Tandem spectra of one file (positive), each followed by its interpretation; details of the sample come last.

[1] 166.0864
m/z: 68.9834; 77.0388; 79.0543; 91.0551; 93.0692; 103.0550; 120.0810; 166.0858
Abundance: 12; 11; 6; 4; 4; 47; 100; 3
annotation: -; C6H5+ phenyl; C6H7+ (*c1ccccc1); C7H7+ benzyl/tropylium; C7H9+ (*Cc1ccccc1); C8H7+ loss of CH5NO2; C8H10N+ phenylalanine immonium; C9H12NO2+ precursor
ID: C9H11NO2, seen as [M+H]+. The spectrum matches Phenylalanine, NC(Cc1ccccc1)C(=O)O (MSI level 2). (Organic acids and derivatives > Carboxylic acids and derivatives). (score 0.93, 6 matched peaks). Retention 0.5 min.

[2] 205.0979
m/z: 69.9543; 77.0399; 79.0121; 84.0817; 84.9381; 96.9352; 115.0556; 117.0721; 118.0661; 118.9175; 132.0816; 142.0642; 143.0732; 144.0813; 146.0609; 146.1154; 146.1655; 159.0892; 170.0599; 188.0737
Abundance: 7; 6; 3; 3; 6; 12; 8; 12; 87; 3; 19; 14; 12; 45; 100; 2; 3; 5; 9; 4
annotation: -; -; -; -; -; -; C9H7+ loss of C2H6N2O2; -; C8H8N+ (*c1c[nH]c2ccccc12); -; C9H10N+ (*Cc1c[nH]c2ccccc12); C10H8N+ loss of CH5NO2; -; C10H10N+ loss of CH3NO2; C9H8NO+ loss of C2H5NO; -; -; -; C11H8NO+ loss of H2O + NH3; -
ID: [M+H]+, C11H12N2O2, c1ccc2[nH]cc(CC(N)C(=O)O)c2c1, Tryptophan [level 2]. Compound class: Organoheterocyclic compounds / Indoles and derivatives. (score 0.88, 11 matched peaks). Retention 0.6 min.

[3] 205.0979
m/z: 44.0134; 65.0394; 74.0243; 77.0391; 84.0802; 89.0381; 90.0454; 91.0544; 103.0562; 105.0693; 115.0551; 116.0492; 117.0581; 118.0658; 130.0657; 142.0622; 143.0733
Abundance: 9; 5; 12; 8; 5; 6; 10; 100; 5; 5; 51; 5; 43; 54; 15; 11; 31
annotation: CH2NO+; C5H5+; C2H4NO2+; C6H5+; C5H10N+; C7H5+; -; C7H7+; -; C8H9+; C9H7+ loss of C2H6N2O2; C8H6N+ loss of C3H7NO2; -; C8H8N+ loss of C3H5NO2; C9H8N+ loss of C2H5NO2; -; -
ID: Ion C11H13N2O2+, likely [M+H]+ of C11H12N2O2; structure open. Confidence 0.94. Retention 0.6 min.
Possible structures for C11H12N2O2 [M+H]+ (probability): 0.30 Tryptophan, NC(Cc1c[nH]c2ccccc12)C(=O)O; 0.70 none of these

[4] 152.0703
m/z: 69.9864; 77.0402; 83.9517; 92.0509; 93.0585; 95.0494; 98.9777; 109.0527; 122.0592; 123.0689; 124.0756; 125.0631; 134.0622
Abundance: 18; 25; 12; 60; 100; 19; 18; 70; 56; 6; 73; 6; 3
annotation: -; C6H5+ loss of C2H5NO2; -; C6H6N+ loss of C2H4O2; -; C6H7O+ loss of C2H3NO; -; -; C7H8NO+ loss of CH2O; -; C7H10NO+ loss of CO; -; -
ID: Composition C8H10NO2+; not identified further. Class: Benzene and substituted derivatives. Confidence 1.00. Retention 1.1 min.

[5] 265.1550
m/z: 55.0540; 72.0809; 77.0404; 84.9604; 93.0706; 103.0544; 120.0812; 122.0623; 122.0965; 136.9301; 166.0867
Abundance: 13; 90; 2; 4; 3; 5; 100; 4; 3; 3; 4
annotation: -; C4H10N+ valine immonium; -; -; C7H9+ (*Cc1ccccc1); C8H7+; C8H10N+ phenylalanine immonium; -; -; -; C9H12NO2+ (*NC(Cc1ccccc1)C(=O)O)
ID: Valylphenylalanine, C14H20N2O3, [M+H]+, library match (level 2). SMILES CC(C)C(N)C(=O)NC(Cc1ccccc1)C(=O)O. Belongs to Carboxylic acids and derivatives. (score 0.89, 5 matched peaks). Retention 1.3 min.

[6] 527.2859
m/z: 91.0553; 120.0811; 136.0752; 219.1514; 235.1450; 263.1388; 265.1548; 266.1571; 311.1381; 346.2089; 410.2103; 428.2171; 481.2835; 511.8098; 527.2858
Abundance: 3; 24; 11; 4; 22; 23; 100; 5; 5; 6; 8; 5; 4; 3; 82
annotation: -; C8H10N+; C8H10NO+; -; -; C14H19N2O3+; C14H21N2O3+; -; C18H19N2O3+; -; -; C23H30N3O5+ loss of C5H9NO; -; -; C28H39N4O6+ precursor
ID: Ion C28H39N4O6+, likely [M+H]+ of C28H38N4O6; structure open. Confidence 0.99. Retention 2.3 min.
Possible structures for C28H38N4O6 [M+H]+ (probability): 0.18 CC(C)C(N)C(=O)NC(Cc1ccc(O)cc1)C(=O)NC(Cc1ccccc1)C(=O)NC(C(=O)O)C(C)C (in silico); 0.82 none of these

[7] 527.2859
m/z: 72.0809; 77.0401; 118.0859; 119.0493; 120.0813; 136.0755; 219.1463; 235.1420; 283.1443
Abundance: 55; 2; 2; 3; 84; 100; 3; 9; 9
annotation: C4H10N+; -; -; -; C8H10N+; C8H10NO+; -; -; -
ID: Composition C28H39N4O6+; not identified further. Class: Polypeptides. Confidence 1.00. Retention 2.3 min.

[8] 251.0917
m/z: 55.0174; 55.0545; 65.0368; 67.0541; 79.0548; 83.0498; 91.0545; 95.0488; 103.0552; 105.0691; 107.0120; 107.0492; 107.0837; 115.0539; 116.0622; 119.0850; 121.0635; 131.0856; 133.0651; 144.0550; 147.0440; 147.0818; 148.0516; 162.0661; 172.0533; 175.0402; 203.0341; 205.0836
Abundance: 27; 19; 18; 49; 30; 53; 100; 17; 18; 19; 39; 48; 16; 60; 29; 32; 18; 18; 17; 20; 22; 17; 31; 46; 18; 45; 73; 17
annotation: C3H3O+; C4H7+; C5H5+; C5H7+; C6H7+; C5H7O+; C7H7+; C6H7O+; C8H7+; C8H9+; -; C7H7O+; C8H11+; C9H7+; -; C9H11+; C8H9O+; C10H11+; C9H9O+; -; C9H7O2+; C10H11O+; -; -; -; C10H7O3+ loss of C3H8O2; C11H7O4+ loss of C2H8O; C12H13O3+ loss of CH2O2
ID: Citrinin, CC1=C2C(=COC(C)C2C)C(O)=C(C(=O)O)C1=O; C13H14O5, [M+H]+. No standard was run. Class: Benzopyrans. Confidence 0.95. Retention 2.5 min.
Possible structures for C13H14O5 [M+H]+ (probability): 0.95 Citrinin, CC1=C2C(=COC(C)C2C)C(O)=C(C(=O)O)C1=O; 0.05 none of these

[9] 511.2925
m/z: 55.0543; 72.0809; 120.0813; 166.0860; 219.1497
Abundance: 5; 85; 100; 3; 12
annotation: C4H7+; C4H10N+; C8H10N+; -; C13H19N2O+
ID: Composition C28H39N4O5+; not identified further. Class: Polypeptides. Confidence 1.00. Retention 2.5 min.

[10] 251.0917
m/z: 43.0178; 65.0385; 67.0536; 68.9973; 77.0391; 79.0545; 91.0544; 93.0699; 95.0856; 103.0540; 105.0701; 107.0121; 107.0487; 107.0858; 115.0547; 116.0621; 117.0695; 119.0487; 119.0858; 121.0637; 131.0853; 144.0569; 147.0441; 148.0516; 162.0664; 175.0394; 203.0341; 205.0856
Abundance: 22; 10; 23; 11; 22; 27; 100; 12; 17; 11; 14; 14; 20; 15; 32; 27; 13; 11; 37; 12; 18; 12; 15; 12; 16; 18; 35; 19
annotation: C2H3O+; C5H5+; C5H7+; C3HO2+; C6H5+; C6H7+; C7H7+; C7H9+; C7H11+; C8H7+; C8H9+; -; C7H7O+; C8H11+; C9H7+; -; C9H9+; C8H7O+; C9H11+; C8H9O+; C10H11+; -; C9H7O2+; -; -; C10H7O3+ loss of C3H8O2; C11H7O4+ loss of C2H8O; C12H13O3+ loss of CH2O2
ID: Citrinin, CC1=C2C(=COC(C)C2C)C(O)=C(C(=O)O)C1=O; C13H14O5, [M+H]+. No standard was run. Class: Benzopyrans. Confidence 0.99. Retention 2.5 min.
Possible structures for C13H14O5 [M+H]+ (probability): 0.99 Citrinin, CC1=C2C(=COC(C)C2C)C(O)=C(C(=O)O)C1=O; 0.01 none of these

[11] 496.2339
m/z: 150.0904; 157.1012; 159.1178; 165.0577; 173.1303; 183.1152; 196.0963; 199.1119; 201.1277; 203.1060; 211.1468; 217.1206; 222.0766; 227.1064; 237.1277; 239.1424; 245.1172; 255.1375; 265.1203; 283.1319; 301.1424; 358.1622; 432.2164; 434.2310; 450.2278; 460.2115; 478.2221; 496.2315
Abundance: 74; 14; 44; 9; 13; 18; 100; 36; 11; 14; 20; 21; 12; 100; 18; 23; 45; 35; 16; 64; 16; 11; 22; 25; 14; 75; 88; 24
annotation: C9H12NO+; C12H13+; C12H15+; -; C13H17+; C14H15+; C10H14NO3+; C14H15O+; C14H17O+; C13H15O2+; C16H19+; C14H17O2+; C11H12NO4+; C15H15O2+; C17H17O+; C17H19O+; C15H17O3+; C17H19O2+; C18H17O2+; C18H19O3+; C18H21O4+; C20H24NO5+; C27H30NO4+ loss of CH2O2 + H2O; C27H32NO4+ loss of CH2O3; C27H32NO5+ loss of CH2O2; C28H30NO5+ loss of 2 H2O; C28H32NO6+ loss of H2O; C28H34NO7+ precursor
ID: Composition C28H34NO7+; not identified further. Confidence 0.92. Retention 2.5 min.

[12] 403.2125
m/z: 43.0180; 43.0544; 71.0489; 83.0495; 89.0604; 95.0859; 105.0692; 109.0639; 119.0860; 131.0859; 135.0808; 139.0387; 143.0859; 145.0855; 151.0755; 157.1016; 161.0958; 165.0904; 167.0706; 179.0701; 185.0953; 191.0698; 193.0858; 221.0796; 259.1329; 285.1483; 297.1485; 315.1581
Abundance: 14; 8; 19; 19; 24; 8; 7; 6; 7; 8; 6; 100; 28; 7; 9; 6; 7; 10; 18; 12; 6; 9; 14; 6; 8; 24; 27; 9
annotation: C2H3O+; C3H7+; C4H7O+; C5H7O+; -; C7H11+; C8H9+; C7H9O+; C9H11+; C10H11+; C9H11O+; C7H7O3+; C11H11+; C7H13O3+; C9H11O2+; C12H13+; C11H13O+; C10H13O2+; C9H11O3+; C10H11O3+; C13H13O+; C11H11O3+; C11H13O3+; C12H13O4+; C16H19O3+; C18H21O3+; C19H21O3+; C19H23O4+ loss of C4H8O2
ID: Composition C23H31O6+; not identified further. Confidence 1.00. Retention 2.6 min.

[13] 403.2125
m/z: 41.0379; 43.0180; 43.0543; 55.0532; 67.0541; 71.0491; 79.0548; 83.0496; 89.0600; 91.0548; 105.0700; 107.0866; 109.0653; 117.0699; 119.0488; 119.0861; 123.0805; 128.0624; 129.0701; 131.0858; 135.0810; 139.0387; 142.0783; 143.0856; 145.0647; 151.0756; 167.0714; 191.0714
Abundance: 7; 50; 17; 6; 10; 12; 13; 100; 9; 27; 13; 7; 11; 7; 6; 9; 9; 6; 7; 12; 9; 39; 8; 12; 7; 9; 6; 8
annotation: C3H5+; C2H3O+; C3H7+; C4H7+; C5H7+; C4H7O+; C6H7+; C5H7O+; -; C7H7+; C8H9+; C8H11+; C7H9O+; C9H9+; C8H7O+; C9H11+; C8H11O+; -; C10H9+; C10H11+; C9H11O+; C7H7O3+; -; C11H11+; C10H9O+; C9H11O2+; C9H11O3+; C11H11O3+
ID: Composition C23H31O6+; not identified further. Class: Pyrans. Confidence 1.00. Retention 2.6 min.

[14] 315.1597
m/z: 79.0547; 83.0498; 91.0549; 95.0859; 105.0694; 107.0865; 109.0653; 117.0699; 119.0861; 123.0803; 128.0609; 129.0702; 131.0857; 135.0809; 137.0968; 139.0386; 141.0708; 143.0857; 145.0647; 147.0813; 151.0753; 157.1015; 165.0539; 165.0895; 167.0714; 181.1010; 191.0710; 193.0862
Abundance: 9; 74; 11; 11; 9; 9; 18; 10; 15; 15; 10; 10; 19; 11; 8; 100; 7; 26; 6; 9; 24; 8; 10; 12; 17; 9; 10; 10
annotation: C6H7+; C5H7O+; C7H7+; C7H11+; C8H9+; C8H11+; C7H9O+; C9H9+; C9H11+; C8H11O+; -; C10H9+; C10H11+; C9H11O+; C9H13O+; C7H7O3+; C11H9+; C11H11+; C10H9O+; C10H11O+; C9H11O2+; C12H13+; C9H9O3+; C10H13O2+; C9H11O3+; C14H13+; C11H11O3+; C11H13O3+
ID: Composition C19H23O4+; not identified further. Possibly formed in the source. Confidence 0.99. Retention 2.6 min.

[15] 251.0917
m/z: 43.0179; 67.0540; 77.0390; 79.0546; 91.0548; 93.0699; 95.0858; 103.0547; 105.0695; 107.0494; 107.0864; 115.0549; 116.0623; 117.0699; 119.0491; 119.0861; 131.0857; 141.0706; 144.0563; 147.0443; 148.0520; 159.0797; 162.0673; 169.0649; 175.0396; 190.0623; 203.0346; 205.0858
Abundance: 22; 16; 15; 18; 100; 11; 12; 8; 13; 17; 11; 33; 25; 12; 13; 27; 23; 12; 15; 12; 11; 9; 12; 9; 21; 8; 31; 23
annotation: C2H3O+; C5H7+; C6H5+; C6H7+; C7H7+; C7H9+; C7H11+; C8H7+; C8H9+; C7H7O+; C8H11+; C9H7+; -; C9H9+; C8H7O+; C9H11+; C10H11+; C11H9+; -; C9H7O2+; -; C11H11O+ loss of C2H4O4; -; C12H9O+ loss of CH6O4; C10H7O3+ loss of C3H8O2; -; C11H7O4+ loss of C2H8O; C12H13O3+ loss of CH2O2
ID: Citrinin, CC1=C2C(=COC(C)C2C)C(O)=C(C(=O)O)C1=O; C13H14O5, [M+H]+. No standard was run. Class: Benzopyrans. Confidence 0.99. Retention 2.6 min.
Possible structures for C13H14O5 [M+H]+ (probability): 0.99 Citrinin, CC1=C2C(=COC(C)C2C)C(O)=C(C(=O)O)C1=O; 0.01 none of these

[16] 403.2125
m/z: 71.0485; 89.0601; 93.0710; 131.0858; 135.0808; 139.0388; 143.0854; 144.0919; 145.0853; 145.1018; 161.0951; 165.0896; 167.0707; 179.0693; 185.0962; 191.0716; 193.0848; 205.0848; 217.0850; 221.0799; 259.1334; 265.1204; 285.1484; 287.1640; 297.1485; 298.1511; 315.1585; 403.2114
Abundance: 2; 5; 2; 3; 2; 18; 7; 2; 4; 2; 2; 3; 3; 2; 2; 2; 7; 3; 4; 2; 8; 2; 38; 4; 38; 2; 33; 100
annotation: C4H7O+; -; C7H9+; C10H11+; C9H11O+; C7H7O3+; C11H11+; -; C7H13O3+; C11H13+; C11H13O+; C10H13O2+; C9H11O3+; C10H11O3+; C13H13O+; C11H11O3+; C11H13O3+; C12H13O3+; C13H13O3+; C12H13O4+; C16H19O3+; -; C18H21O3+; C18H23O3+; C19H21O3+; -; C19H23O4+ loss of C4H8O2; C23H31O6+ precursor
ID: Composition C23H31O6+; not identified further. Class: Pyrans. Confidence 1.00. Retention 2.6 min.

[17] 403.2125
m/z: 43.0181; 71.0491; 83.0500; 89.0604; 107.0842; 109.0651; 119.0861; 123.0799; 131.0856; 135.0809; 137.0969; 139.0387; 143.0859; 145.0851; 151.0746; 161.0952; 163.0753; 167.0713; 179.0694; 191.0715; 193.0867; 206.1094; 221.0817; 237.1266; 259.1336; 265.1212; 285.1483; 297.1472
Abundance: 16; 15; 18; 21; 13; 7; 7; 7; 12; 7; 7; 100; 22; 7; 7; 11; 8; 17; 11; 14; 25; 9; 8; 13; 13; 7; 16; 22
annotation: C2H3O+; C4H7O+; C5H7O+; -; C8H11+; C7H9O+; C9H11+; C8H11O+; C10H11+; C9H11O+; C9H13O+; C7H7O3+; C11H11+; C7H13O3+; C9H11O2+; C11H13O+; C10H11O2+; C9H11O3+; C10H11O3+; C11H11O3+; C11H13O3+; -; C12H13O4+; C17H17O+; C16H19O3+; -; C18H21O3+; C19H21O3+
ID: Composition C23H31O6+; not identified further. Confidence 1.00. Retention 2.6 min.

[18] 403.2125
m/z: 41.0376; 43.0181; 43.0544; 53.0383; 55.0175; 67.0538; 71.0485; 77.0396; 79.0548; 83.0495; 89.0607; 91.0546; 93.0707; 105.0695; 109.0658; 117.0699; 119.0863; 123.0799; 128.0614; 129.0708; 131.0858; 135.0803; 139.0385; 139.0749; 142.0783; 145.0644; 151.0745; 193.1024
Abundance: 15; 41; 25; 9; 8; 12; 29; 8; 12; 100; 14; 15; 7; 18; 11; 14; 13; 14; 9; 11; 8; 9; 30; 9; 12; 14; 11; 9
annotation: C3H5+; C2H3O+; C3H7+; C4H5+; C3H3O+; C5H7+; C4H7O+; C6H5+; C6H7+; C5H7O+; -; C7H7+; C7H9+; C8H9+; C7H9O+; C9H9+; C9H11+; C8H11O+; -; C10H9+; C10H11+; C9H11O+; C7H7O3+; C8H11O2+; -; C10H9O+; C9H11O2+; C15H13+
ID: Composition C23H31O6+; not identified further. Class: Pyrans. Confidence 1.00. Retention 2.6 min.

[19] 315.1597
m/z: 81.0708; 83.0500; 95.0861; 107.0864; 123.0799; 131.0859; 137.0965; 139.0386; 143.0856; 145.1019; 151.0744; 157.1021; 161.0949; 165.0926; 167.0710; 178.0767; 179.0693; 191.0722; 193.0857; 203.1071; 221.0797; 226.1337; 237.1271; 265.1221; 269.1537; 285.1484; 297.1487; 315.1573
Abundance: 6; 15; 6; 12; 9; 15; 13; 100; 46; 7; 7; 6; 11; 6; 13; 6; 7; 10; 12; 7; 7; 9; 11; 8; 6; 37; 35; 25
annotation: C6H9+; C5H7O+; C7H11+; C8H11+; C8H11O+; C10H11+; C9H13O+; C7H7O3+; C11H11+; C11H13+; C9H11O2+; C12H13+; C11H13O+; -; C9H11O3+; -; C10H11O3+; -; C11H13O3+; C13H15O2+; C12H13O4+ loss of C7H10; -; C17H17O+ loss of C2H6O3; C18H17O2+ loss of CH6O2; C18H21O2+ loss of CH2O2; C18H21O3+ loss of CH2O; C19H21O3+ loss of H2O; C19H23O4+ precursor
ID: Composition C19H23O4+; not identified further. Possibly formed in the source. Confidence 0.99. Retention 2.6 min.

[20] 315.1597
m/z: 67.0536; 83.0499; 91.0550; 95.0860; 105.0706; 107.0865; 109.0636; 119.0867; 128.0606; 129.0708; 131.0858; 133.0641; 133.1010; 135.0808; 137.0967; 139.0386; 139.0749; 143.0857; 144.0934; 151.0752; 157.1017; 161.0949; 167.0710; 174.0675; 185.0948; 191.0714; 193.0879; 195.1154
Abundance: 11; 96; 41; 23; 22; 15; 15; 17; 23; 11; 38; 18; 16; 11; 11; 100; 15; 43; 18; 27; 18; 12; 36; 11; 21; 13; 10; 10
annotation: C5H7+; C5H7O+; C7H7+; C7H11+; C8H9+; C8H11+; C7H9O+; C9H11+; -; C10H9+; C10H11+; C9H9O+; C10H13+; C9H11O+; C9H13O+; C7H7O3+; C8H11O2+; C11H11+; -; C9H11O2+; C12H13+; C11H13O+; C9H11O3+; -; C13H13O+; C11H11O3+; -; C15H15+
ID: Composition C19H23O4+; not identified further. Possibly formed in the source. Confidence 0.99. Retention 2.6 min.

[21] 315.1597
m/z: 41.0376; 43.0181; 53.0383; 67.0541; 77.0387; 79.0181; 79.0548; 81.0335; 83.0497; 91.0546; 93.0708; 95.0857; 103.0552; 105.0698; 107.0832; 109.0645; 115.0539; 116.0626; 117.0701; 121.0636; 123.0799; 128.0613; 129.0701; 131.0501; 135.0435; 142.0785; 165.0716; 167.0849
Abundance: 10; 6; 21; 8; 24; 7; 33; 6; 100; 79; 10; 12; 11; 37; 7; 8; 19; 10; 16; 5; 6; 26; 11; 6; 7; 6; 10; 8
annotation: -; -; C4H5+; C5H7+; C6H5+; C5H3O+; C6H7+; C5H5O+; C5H7O+; C7H7+; C7H9+; C7H11+; C8H7+; C8H9+; -; C7H9O+; C9H7+; -; C9H9+; C8H9O+; C8H11O+; -; C10H9+; C9H7O+; C8H7O2+; -; -; C13H11+
ID: Level 3: related to the [M+H]+ ion of Androst-4-ene-3, 6, 17-trione, CC12CCC3C(CC(=O)C4=CC(=O)CCC43C)C1CCC2=O, with +O -H2 (+13.9793 Da). 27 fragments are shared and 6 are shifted. Likely C19H22O4, observed as [M+H]+. The scaffold is a hypothesis. May be an in-source fragment of scan 16. Retention 2.6 min.

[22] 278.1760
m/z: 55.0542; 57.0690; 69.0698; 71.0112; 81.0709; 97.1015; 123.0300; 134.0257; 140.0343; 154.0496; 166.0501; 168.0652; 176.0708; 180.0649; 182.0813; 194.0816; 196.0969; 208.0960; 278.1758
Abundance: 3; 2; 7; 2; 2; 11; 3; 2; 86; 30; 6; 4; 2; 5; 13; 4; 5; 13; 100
annotation: -; -; -; -; -; -; -; -; C6H6NO3+; C7H8NO3+; C8H8NO3+; C8H10NO3+; C10H10NO2+; C9H10NO3+ loss of C7H14; C9H12NO3+ loss of C7H12; C10H12NO3+ loss of C6H12; C10H14NO3+ loss of C6H10; C11H14NO3+ loss of C5H10; C16H24NO3+ precursor
ID: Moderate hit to 2-hydroxy-6,6a,8,10-tetramethyl-6,7,8,9,10,10a-hexahydroisochromeno[4,3-c]pyridin-1-one, C1(C)CC(C)CC2(C)C(C)Oc3ccn(O)c(=O)c3C12; C16H23NO3 as [M+H]+. The formula is firmer than the structure. Compound class: Benzopyrans. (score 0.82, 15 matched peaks). Retention 2.6 min.

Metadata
Species: Penicillium phoeniceum
Acquired on: 6545 Q-TOF LC/MS
Sample: genotype: wild type; medium: CY30; strain: CBS 249.31; time: 11 days; extract: diluted in acetonitrile
Dataset: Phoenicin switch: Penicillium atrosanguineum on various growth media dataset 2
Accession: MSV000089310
